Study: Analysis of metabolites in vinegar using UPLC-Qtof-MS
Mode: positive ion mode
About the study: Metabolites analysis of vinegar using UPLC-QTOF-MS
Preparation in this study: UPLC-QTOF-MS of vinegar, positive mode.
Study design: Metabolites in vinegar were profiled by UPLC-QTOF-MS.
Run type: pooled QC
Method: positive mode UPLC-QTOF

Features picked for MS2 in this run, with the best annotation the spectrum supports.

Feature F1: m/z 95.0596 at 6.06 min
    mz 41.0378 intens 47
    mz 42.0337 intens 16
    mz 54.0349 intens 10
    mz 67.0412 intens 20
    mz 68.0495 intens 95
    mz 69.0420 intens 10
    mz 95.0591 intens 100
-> Ion formula C5H7N2+; adduct and structure open. Confidence 1.00.
Peaks:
  41.0378 C3H5+
  42.0337 C2H4N+
  54.0349 C3H4N+
  68.0495 C4H6N+
  95.0591 C5H7N2+ (precursor)

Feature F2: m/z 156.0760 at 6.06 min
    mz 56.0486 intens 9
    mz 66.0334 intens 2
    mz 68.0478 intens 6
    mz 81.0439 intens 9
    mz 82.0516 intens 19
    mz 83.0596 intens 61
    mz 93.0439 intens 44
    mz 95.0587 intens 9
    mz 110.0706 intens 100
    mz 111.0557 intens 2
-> histidine, C6H9N3O2, [M+H]+, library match (level 2). SMILES NC(Cc1c[nH]cn1)C(=O)O. (Organic acids and derivatives / Carboxylic acids and derivatives).
Peaks:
  56.0486 C3H6N+
  68.0478 C4H6N+
  81.0439 C4H5N2+
  83.0596 C4H7N2+
  93.0439 C5H5N2+
  95.0587 C5H7N2+
  110.0706 C5H8N3+ histidine immonium
  111.0557 C5H7N2O+

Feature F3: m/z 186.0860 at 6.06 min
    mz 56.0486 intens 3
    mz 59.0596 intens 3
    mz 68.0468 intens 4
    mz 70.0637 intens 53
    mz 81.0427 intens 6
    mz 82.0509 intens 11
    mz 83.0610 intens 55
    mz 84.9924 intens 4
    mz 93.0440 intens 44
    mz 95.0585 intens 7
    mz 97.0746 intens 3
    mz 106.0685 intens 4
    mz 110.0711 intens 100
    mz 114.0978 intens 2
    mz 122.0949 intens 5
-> Ion C7H12N3O3+, likely [M+H]+ of C7H11N3O3; structure open. Likely class: Carboxylic acids and derivatives. Confidence 0.93.
Chance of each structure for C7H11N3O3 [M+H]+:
  0.20 2-(hydroxymethylamino)-3-(1H-imidazol-5-yl)propanoic acid, O=C(O)C(Cc1cnc[nH]1)NCO
  0.18 methyl 2-amino-3-(1H-imidazol-5-yl)propaneperoxoate, COOC(=O)C(N)Cc1cnc[nH]1
  0.10 NC(Cc1cnc[nH]1)C(=O)OCO (in silico)
  0.03 3-(1H-imidazol-5-yl)-2-(methoxyamino)propanoic acid, CONC(Cc1cnc[nH]1)C(=O)O
  0.49 not listed
Peaks:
  70.0637 C4H8N+
  81.0427 C4H5N2+
  83.0610 C4H7N2+
  93.0440 C5H5N2+
  95.0585 C5H7N2+
  110.0711 C5H8N3+
